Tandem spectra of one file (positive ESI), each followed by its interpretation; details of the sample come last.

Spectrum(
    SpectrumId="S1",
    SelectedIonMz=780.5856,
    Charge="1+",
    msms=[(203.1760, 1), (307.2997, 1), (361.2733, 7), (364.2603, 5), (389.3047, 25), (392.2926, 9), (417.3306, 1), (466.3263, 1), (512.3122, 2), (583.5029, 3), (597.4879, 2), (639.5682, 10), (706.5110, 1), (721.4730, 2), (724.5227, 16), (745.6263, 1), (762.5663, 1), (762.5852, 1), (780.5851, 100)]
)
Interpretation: C45H83NO7P+; most likely C45H82NO7P as [M+H]+. No structure assigned. Likely class: Glycerophospholipids. Confidence 0.93. Eluted at 459 s.
Annotated peaks: 307.2997: C21H39O+; 361.2733: C23H37O3+; 364.2603: C18H39NO4P+; 389.3047: C25H41O3+; 512.3122: C27H47NO6P+; 639.5682: C43H75O3+ loss of C2H8NO4P; 724.5227: C41H75NO7P+ loss of C4H8; 780.5851: C45H83NO7P+ (precursor)

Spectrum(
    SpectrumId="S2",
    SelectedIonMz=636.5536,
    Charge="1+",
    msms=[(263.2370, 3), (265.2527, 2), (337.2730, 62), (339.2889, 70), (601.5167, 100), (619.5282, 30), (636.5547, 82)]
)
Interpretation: Head-group and chain ions give diacylglycerol: DG 18:1_18:2, C39H70O5, [M+NH4]+. Eluted at 458 s.
Annotated peaks: 337.2730: C21H37O3+; 339.2889: C21H39O3+; 601.5167: C39H69O4+ loss of H2O + NH3; 619.5282: C39H71O5+ loss of NH3; 636.5547: C39H74NO5+ (precursor)

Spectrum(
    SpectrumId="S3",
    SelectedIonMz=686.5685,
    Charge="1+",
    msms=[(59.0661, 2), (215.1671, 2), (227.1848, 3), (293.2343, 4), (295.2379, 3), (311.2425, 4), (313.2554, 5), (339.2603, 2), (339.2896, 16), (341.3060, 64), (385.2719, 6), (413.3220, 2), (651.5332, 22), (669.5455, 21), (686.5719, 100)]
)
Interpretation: Fragments are those of a diacylglycerol. Mass fits DG 18:0_22:6, C43H72O5, as [M+NH4]+. Double-bond positions are not determined. Eluted at 472 s.
Annotated peaks: 339.2896: C21H39O3+; 341.3060: C21H41O3+; 385.2719: C25H37O3+; 651.5332: C43H71O4+ loss of H2O + NH3; 669.5455: C43H73O5+ loss of NH3; 686.5719: C43H76NO5+ (precursor)

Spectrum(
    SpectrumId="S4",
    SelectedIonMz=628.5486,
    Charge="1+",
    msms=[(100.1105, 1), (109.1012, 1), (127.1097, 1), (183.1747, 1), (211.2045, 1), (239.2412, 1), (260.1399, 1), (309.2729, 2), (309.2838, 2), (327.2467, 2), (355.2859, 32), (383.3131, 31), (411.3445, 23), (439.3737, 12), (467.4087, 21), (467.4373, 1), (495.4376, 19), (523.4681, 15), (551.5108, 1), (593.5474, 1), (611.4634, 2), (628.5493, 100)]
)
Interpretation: triacylglycerol; TG 34:0; C37H70O6; [M+NH4]+. Eluted at 495 s.
Annotated peaks: 355.2859: C21H39O4+; 383.3131: C23H43O4+; 411.3445: C25H47O4+; 467.4087: C29H55O4+ loss of C8H19NO2; 495.4376: C31H59O4+ loss of C6H15NO2; 523.4681: C33H63O4+ loss of C4H11NO2; 628.5493: C37H74NO6+ (precursor)

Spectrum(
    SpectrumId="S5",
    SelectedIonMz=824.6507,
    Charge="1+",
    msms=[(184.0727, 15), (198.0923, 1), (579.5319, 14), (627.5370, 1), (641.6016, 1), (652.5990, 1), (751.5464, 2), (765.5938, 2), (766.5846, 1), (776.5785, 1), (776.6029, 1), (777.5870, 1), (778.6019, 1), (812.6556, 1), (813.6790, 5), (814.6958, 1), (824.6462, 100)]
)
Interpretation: ether phosphatidylcholine; PC O-40:4; C48H90NO7P; [M+H]+. Eluted at 475 s.
Annotated peaks: 184.0727: C5H15NO4P+; 198.0923: C13H12NO+; 579.5319: C37H71O4+; 627.5370: C41H71O4+ loss of C7H20NO3P; 652.5990: C44H78NO2+ loss of C4H13O5P; 824.6462: C48H91NO7P+ (precursor)

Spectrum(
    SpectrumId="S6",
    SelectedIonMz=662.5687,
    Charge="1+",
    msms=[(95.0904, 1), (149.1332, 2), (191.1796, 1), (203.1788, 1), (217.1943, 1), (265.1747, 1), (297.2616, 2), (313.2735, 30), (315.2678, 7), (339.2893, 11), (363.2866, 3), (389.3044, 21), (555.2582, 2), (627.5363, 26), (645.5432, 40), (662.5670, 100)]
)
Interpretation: DG 38:4, C41H72O5, [M+NH4]+; diacylglycerol by its class-specific fragments. Eluted at 472 s.
Annotated peaks: 149.1332: C11H17+; 313.2735: C19H37O3+; 315.2678: C22H35O+; 339.2893: C21H39O3+; 363.2866: C23H39O3+; 389.3044: C25H41O3+; 627.5363: C41H71O4+ loss of H2O + NH3; 645.5432: C41H73O5+ loss of NH3; 662.5670: C41H76NO5+ (precursor)

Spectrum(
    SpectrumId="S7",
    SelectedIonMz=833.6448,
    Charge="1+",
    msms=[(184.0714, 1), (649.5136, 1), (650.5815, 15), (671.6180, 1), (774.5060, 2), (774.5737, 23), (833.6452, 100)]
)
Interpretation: [M+Na]+ of SM 42:3;O2, C47H91N2O6P. Confidence 1.00. Eluted at 462 s.
Annotated peaks: 774.5737: C44H82NNaO6P+ loss of C3H9N; 833.6452: C47H91N2NaO6P+ (precursor)

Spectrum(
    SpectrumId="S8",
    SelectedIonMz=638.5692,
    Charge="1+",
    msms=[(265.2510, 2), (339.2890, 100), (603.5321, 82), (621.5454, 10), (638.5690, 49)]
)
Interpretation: Level 3: DG 18:1_18:1 | C39H72O5 | [M+NH4]+. Chain lengths come from the fragments; sn-positions and double-bond positions are open. Eluted at 479 s.
Annotated peaks: 339.2890: C21H39O3+; 603.5321: C39H71O4+ loss of H2O + NH3; 621.5454: C39H73O5+ loss of NH3; 638.5690: C39H76NO5+ (precursor)

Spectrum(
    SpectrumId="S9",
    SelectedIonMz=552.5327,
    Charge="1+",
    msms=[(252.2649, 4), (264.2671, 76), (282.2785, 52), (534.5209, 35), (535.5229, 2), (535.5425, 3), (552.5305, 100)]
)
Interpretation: Fragments are those of a ceramide. Mass fits Cer 18:1;O2/17:0, C35H69NO3, as [M+H]+. Eluted at 469 s.
Annotated peaks: 264.2671: C18H34N+; 282.2785: C18H36NO+; 534.5209: C35H68NO2+ loss of H2O; 552.5305: C35H70NO3+ (precursor)

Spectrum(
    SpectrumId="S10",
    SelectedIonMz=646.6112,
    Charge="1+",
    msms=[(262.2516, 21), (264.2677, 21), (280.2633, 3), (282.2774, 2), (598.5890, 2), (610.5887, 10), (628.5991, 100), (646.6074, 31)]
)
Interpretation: C42H80NO3+; most likely C42H79NO3 as [M+H]+. No structure assigned. Likely class: Sphingolipids. Confidence 0.99. Eluted at 484 s.
Annotated peaks: 262.2516: C18H32N+; 264.2677: C18H34N+; 610.5887: C42H76NO+ loss of 2 H2O; 628.5991: C42H78NO2+ loss of H2O; 646.6074: C42H80NO3+ (precursor)

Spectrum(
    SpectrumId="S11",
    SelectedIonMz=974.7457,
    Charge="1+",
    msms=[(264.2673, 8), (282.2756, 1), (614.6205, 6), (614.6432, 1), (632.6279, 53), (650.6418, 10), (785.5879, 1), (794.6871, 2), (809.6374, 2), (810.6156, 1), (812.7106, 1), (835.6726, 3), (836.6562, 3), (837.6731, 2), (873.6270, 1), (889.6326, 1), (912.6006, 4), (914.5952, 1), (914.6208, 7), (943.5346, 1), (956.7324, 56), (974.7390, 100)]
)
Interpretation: Tentative: Hex2Cer 18:1;O2/24:0 (C54H103NO13, [M+H]+). Double-bond positions are not determined. Compound class: dihexosylceramide. Eluted at 488 s.
Annotated peaks: 264.2673: C18H34N+; 614.6205: C42H80NO+; 794.6871: C48H92NO7+ loss of C6H12O6; 956.7324: C54H102NO12+ loss of H2O; 974.7390: C54H104NO13+ (precursor)

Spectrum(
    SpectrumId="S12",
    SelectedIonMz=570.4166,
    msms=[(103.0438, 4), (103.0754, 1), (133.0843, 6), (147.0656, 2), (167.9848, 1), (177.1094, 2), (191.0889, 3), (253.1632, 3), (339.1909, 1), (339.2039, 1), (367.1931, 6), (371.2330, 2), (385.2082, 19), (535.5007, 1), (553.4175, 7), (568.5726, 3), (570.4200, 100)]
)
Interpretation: Not annotated. Eluted at 476 s.

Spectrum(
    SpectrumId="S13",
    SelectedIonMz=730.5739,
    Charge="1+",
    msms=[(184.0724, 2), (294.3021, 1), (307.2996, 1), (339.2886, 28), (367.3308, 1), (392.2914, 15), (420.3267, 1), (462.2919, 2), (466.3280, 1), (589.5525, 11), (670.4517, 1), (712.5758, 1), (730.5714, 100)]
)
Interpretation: Ion formula C41H81NO7P+; adduct and structure open. Likely class: Glycerophospholipids. Confidence 1.00. Eluted at 469 s.
Annotated peaks: 184.0724: C5H15NO4P+; 307.2996: C21H39O+; 339.2886: C21H39O3+; 392.2914: C20H43NO4P+; 589.5525: C39H73O3+ loss of C2H8NO4P; 730.5714: C41H81NO7P+ (precursor)

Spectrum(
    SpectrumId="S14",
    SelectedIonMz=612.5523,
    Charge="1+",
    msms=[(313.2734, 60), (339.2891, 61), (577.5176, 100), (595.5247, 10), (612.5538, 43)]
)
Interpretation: DG 16:0_18:1, C37H70O5, [M+NH4]+; diacylglycerol by its class-specific fragments. Chain lengths come from the fragments; sn-positions and double-bond positions are open. Eluted at 474 s.
Annotated peaks: 313.2734: C19H37O3+; 339.2891: C21H39O3+; 577.5176: C37H69O4+ loss of H2O + NH3; 595.5247: C37H71O5+ loss of NH3; 612.5538: C37H74NO5+ (precursor)

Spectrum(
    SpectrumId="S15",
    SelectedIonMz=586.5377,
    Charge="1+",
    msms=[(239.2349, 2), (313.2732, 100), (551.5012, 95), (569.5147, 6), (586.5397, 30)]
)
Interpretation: diacylglycerol; DG 16:0_16:0; C35H68O5; [M+NH4]+. Eluted at 471 s.
Annotated peaks: 313.2732: C19H37O3+; 551.5012: C35H67O4+ loss of H2O + NH3; 569.5147: C35H69O5+ loss of NH3; 586.5397: C35H72NO5+ (precursor)

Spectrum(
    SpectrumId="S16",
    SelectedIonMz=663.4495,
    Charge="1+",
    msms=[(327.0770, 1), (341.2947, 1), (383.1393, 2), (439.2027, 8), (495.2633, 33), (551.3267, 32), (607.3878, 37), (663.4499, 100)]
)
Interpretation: [M+H]+, C42H63O4P, O(c1ccc(C(C)(C)C)cc1C(C)(C)C)P(=O)(Oc1ccc(C(C)(C)C)cc1C(C)(C)C)Oc1ccc(C(C)(C)C)cc1C(C)(C)C, Tris(2,4-di-tert-butylphenyl)phosphate [level 2]. Compound class: Organic acids and derivatives > Organic phosphoric acids and derivatives. Eluted at 456 s.
Annotated peaks: 383.1393: C22H24O4P+; 439.2027: C26H32O4P+; 495.2633: C30H40O4P+ loss of C12H24; 551.3267: C34H48O4P+ loss of C8H16; 607.3878: C38H56O4P+ loss of C4H8; 663.4499: C42H64O4P+ (precursor)

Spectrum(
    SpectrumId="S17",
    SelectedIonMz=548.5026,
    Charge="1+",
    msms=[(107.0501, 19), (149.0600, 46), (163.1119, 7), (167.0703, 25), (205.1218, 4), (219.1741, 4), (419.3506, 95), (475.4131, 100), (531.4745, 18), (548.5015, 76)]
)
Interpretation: Ion formula C35H66NO3+; adduct and structure open. Likely class: Fatty Acyls. Confidence 1.00. Eluted at 487 s.
Annotated peaks: 107.0501: C7H7O+; 149.0600: C9H9O2+; 163.1119: C11H15O+; 167.0703: C9H11O3+; 205.1218: C13H17O2+; 419.3506: C27H47O3+ loss of C8H19N; 475.4131: C31H55O3+ loss of C4H11N; 531.4745: C35H63O3+ loss of NH3; 548.5015: C35H66NO3+ (precursor)

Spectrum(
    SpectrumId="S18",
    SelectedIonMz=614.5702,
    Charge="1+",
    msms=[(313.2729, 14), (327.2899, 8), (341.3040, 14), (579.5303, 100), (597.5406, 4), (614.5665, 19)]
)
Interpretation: Tentative composition C37H76NO5+. Eluted at 502 s.
Annotated peaks: 313.2729: C19H37O3+; 327.2899: C20H39O3+; 341.3040: C21H41O3+; 579.5303: C37H71O4+ loss of H2O + NH3; 597.5406: C37H73O5+ loss of NH3; 614.5665: C37H76NO5+ (precursor)

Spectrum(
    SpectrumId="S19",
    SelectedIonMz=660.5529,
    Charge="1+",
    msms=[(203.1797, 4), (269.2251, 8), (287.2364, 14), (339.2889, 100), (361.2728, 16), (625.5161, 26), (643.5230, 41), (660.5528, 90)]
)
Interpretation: Level 3: DG 18:1_20:4 | C41H70O5 | [M+NH4]+. Eluted at 456 s.
Annotated peaks: 203.1797: C15H23+; 269.2251: C20H29+; 287.2364: C20H31O+; 339.2889: C21H39O3+; 361.2728: C23H37O3+; 625.5161: C41H69O4+ loss of H2O + NH3; 660.5528: C41H74NO5+ (precursor)

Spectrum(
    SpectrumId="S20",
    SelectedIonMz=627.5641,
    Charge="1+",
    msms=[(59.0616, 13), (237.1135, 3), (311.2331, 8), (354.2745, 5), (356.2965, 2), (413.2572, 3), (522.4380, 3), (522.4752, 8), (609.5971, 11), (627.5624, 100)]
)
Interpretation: Ion formula C37H75N2O5+; adduct and structure open. This ion alone may not settle the call. Confidence 0.96. Eluted at 475 s.
Annotated peaks: 59.0616: C2H7N2+; 237.1135: C13H17O4+; 311.2331: C17H31N2O3+; 627.5624: C37H75N2O5+ (precursor)

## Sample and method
Sample origin: Homo sapiens
Study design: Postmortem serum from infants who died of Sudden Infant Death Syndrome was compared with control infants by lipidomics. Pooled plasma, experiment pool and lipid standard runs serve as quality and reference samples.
Clinical group: control (non-SIDS death)
Method: positive mode
Material: postmortem serum
Data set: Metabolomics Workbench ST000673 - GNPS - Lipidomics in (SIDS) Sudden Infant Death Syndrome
